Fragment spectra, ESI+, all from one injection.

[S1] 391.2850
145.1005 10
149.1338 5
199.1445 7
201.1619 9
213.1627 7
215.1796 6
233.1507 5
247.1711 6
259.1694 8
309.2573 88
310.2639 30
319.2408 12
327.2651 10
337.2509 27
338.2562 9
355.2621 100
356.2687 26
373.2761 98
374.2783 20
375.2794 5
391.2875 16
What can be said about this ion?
Neutral formula C24H38O4 ([M+H]+); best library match 12-Ketolithocholic acid, SMILES CC(CCC(=O)O)C1CCC2C3CCC4CC(O)CCC4(C)C3CC(=O)C12C. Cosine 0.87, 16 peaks. Eluted at 236 s.
Fragment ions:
  145.1005 C11H13+
  201.1619 C15H21+
  213.1627 C16H21+
  215.1796 C16H23+
  259.1694 C17H23O2+
  309.2573 C23H33+ (loss of CH6O4)
  319.2408 C24H31+ (loss of H8O4)
  327.2651 C23H35O+ (loss of CH2O2 + H2O)
  337.2509 C24H33O+ (loss of 3 H2O)
  355.2621 C24H35O2+ (loss of 2 H2O)

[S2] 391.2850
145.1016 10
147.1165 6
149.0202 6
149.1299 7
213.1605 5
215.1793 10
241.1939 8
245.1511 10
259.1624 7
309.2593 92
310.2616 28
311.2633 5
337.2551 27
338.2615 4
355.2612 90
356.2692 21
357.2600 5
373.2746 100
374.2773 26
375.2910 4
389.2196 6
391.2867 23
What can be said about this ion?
Formula C24H38O4, ion [M+H]+. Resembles 12-Ketolithocholic acid (CC(CCC(=O)O)C1CCC2C3CCC4CC(O)CCC4(C)C3CC(=O)C12C) but not peak for peak; possibly an isomer. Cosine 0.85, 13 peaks. Eluted at 237 s.
Fragment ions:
  145.1016 C11H13+
  215.1793 C16H23+
  245.1511 C16H21O2+
  309.2593 C23H33+ (loss of CH6O4)
  355.2612 C24H35O2+ (loss of 2 H2O)
  373.2746 C24H37O3+ (loss of H2O)
  391.2867 C24H39O4+ (precursor)

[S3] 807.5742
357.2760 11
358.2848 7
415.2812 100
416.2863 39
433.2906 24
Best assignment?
The ion is C48H80NaO8+. Likely class: Steroids and steroid derivatives. Confidence 0.97. Eluted at 245 s.

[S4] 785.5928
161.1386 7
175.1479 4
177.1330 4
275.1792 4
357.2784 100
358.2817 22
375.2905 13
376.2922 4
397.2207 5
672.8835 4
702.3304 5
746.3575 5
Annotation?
The ion is C48H81O8+. Confidence 0.98. Eluted at 246 s.
Fragment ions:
  175.1479 C13H19+
  275.1792 C21H23+
  357.2784 C24H37O2+
  375.2905 C24H39O3+
  397.2207 C21H33O7+

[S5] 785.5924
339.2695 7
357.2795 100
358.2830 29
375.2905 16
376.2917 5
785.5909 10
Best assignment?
The ion is C48H81O8+. Confidence 0.99. Eluted at 247 s.
Fragment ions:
  339.2695 C24H35O+
  357.2795 C24H37O2+
  375.2905 C24H39O3+
  785.5909 C48H81O8+ (precursor)
Ranked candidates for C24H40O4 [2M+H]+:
  Deoxycholic acid, CC(CCC(=O)O)C1CCC2C3CCC4CC(O)CCC4(C)C3CC(O)C12C (0.30)
  something else (0.70)

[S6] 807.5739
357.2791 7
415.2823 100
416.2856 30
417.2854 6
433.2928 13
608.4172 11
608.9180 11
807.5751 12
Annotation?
The ion is C48H80NaO8+. Likely class: Steroids and steroid derivatives. Confidence 1.00. Eluted at 248 s.
Fragment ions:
  357.2791 C24H37O2+
  807.5751 C48H80NaO8+ (precursor)

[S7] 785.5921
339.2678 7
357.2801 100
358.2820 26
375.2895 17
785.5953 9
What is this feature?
The ion is C48H81O8+. Likely class: Steroids and steroid derivatives. Confidence 1.00. Eluted at 248 s.
Fragment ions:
  339.2678 C24H35O+
  357.2801 C24H37O2+
  375.2895 C24H39O3+
  785.5953 C48H81O8+ (precursor)
Ranked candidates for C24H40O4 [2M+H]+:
  ChenoDeoxyCholic acid, CC(CCC(=O)O)C1CCC2C3C(O)CC4CC(O)CCC4(C)C3CCC12C (0.30)
  Hyodeoxycholic acid, CC(CCC(=O)O)C1CCC2C3CC(O)C4CC(O)CCC4(C)C3CCC12C (0.06)
  something else (0.64)

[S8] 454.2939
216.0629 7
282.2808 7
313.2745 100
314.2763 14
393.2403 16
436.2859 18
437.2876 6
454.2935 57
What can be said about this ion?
lysophosphatidylethanolamine; LPE 16:0; C21H44NO7P; [M+H]+. Branching and the place of the chain on the backbone are not determined. Eluted at 261 s.
Fragment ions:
  282.2808 C18H36NO+
  313.2745 C19H37O3+
  393.2403 C19H38O6P+ (loss of C2H7NO)
  454.2935 C21H45NO7P+ (precursor)

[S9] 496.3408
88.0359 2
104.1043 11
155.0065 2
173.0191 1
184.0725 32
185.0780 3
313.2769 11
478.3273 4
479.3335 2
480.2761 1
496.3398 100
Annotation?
The ion is C24H51NO7P+. Likely class: Glycerophospholipids. Confidence 0.99. Eluted at 264 s.
Fragment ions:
  173.0191 C3H10O6P+
  184.0725 C5H15NO4P+
  478.3273 C24H49NO6P+ (loss of H2O)
  496.3398 C24H51NO7P+ (precursor)

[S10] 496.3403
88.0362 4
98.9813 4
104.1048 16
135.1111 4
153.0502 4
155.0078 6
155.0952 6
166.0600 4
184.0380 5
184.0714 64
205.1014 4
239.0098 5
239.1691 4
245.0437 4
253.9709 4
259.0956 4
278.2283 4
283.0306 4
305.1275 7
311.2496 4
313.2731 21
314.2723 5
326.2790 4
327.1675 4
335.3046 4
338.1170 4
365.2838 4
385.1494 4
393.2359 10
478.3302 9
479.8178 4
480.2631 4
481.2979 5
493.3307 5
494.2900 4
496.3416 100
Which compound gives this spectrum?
The ion is C24H51NO7P+. Likely class: Glycerophospholipids. Confidence 0.97. Eluted at 265 s.
Fragment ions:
  184.0714 C5H15NO4P+
  205.1014 C16H13+
  313.2731 C19H37O3+
  393.2359 C19H38O6P+
  478.3302 C24H49NO6P+ (loss of H2O)
  496.3416 C24H51NO7P+ (precursor)

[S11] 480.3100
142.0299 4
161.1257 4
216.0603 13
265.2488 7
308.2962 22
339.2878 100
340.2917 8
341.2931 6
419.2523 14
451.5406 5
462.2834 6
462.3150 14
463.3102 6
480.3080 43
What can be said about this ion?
Lipid: LPE 18:1 (C23H46NO7P, [M+H]+). The chain is known only by its carbons and double bonds. Eluted at 267 s.
Fragment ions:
  216.0603 C5H15NO6P+
  265.2488 C18H33O+
  308.2962 C20H38NO+
  339.2878 C21H39O3+
  419.2523 C21H40O6P+ (loss of C2H7NO)
  480.3080 C23H47NO7P+ (precursor)

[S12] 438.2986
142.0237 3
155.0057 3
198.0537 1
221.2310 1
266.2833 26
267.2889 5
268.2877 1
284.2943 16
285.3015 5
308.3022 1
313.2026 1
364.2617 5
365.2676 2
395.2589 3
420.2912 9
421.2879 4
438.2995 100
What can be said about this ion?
Likely formula C21H44NO6P ([M+H]+, ion C21H45NO6P+). Likely class: Glycerophospholipids. Confidence 0.93. Eluted at 268 s.
Fragment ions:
  266.2833 C18H36N+
  284.2943 C18H38NO+
  364.2617 C18H39NO4P+ (loss of C3H6O2)
  438.2995 C21H45NO6P+ (precursor)

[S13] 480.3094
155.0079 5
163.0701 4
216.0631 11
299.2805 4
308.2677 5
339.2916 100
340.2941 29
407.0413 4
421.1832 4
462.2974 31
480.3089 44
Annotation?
[M+H]+ of LPE 18:1, C23H46NO7P (rule-based lipid annotation). Double-bond position and branching are not determined. Eluted at 268 s.
Fragment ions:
  462.2974 C23H45NO6P+ (loss of H2O)
  480.3089 C23H47NO7P+ (precursor)

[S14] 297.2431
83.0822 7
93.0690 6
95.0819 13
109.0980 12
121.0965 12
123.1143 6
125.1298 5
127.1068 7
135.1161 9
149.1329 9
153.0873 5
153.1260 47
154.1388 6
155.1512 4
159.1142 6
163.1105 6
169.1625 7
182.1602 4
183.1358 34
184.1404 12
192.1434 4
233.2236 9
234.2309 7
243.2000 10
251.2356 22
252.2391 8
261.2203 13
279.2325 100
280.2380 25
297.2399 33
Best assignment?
Likely formula C18H32O3 ([M+H]+, ion C18H33O3+). Confidence 0.83. Eluted at 285 s.
Fragment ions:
  93.0690 C7H9+
  135.1161 C10H15+
  149.1329 C11H17+
  153.1260 C10H17O+
  163.1105 C11H15O+
  183.1358 C11H19O2+
  233.2236 C17H29+ (loss of CH2O2 + H2O)
  251.2356 C17H31O+ (loss of CH2O2)
  261.2203 C18H29O+ (loss of 2 H2O)
  279.2325 C18H31O2+ (loss of H2O)
  297.2399 C18H33O3+ (precursor)

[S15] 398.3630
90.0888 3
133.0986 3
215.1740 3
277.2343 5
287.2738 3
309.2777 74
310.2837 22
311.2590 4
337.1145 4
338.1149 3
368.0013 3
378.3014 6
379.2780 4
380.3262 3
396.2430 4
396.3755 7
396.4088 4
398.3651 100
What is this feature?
The ion is C24H48NO3+. Likely class: Fatty Acyls. Confidence 0.98. Eluted at 311 s.
Fragment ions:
  287.2738 C21H35+
  309.2777 C20H37O2+ (loss of C4H11NO)
  311.2590 C19H35O3+ (loss of C5H13N)
  398.3651 C24H48NO3+ (precursor)
Ranked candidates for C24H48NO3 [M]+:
  CCCCCCCCC=CCCCCCCCC(=O)OCC[N+](C)(C)CCO (0.17)
  something else (0.83)

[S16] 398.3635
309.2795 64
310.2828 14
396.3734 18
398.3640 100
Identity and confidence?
The ion is C24H48NO3+. Likely class: Fatty Acyls. Confidence 0.98. Eluted at 312 s.
Fragment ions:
  309.2795 C20H37O2+ (loss of C4H11NO)
  398.3640 C24H48NO3+ (precursor)
Ranked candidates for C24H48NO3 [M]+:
  CCCCCCCCC=CCCCCCCCC(=O)OCC[N+](C)(C)CCO (0.17)
  something else (0.83)

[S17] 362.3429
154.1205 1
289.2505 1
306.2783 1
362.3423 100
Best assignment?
The ion is C24H44NO+. Confidence 0.95. Eluted at 349 s.
Fragment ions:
  154.1205 C9H16NO+
  289.2505 C20H33O+ (loss of C4H11N)
  306.2783 C20H36NO+ (loss of C4H8)
  362.3423 C24H44NO+ (precursor)

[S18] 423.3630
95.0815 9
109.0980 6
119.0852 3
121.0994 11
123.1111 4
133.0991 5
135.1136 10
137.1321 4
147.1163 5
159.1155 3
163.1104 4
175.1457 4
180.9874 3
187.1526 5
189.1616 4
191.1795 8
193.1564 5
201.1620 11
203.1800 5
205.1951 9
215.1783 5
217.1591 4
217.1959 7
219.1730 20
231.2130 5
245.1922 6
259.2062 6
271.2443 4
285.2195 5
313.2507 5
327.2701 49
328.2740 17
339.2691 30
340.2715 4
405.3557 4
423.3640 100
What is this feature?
Ion formula probably C30H47O+. Confidence 0.88. Eluted at 359 s.
Fragment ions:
  119.0852 C9H11+
  121.0994 C9H13+
  133.0991 C10H13+
  137.1321 C10H17+
  147.1163 C11H15+
  159.1155 C12H15+
  163.1104 C11H15O+
  175.1457 C13H19+
  189.1616 C14H21+
  191.1795 C14H23+
  193.1564 C13H21O+
  201.1620 C15H21+
  203.1800 C15H23+
  205.1951 C15H25+
  215.1783 C16H23+
  217.1591 C15H21O+
  217.1959 C16H25+
  219.1730 C15H23O+
  259.2062 C18H27O+
  285.2195 C20H29O+
  313.2507 C22H33O+
  327.2701 C23H35O+ (loss of C7H12)
  339.2691 C24H35O+ (loss of C6H12)
  423.3640 C30H47O+ (precursor)

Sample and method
Organism: Homo sapiens
Acquired on: maXis
Material: feces
Clinical group: healthy
Project: DrugMetabolism
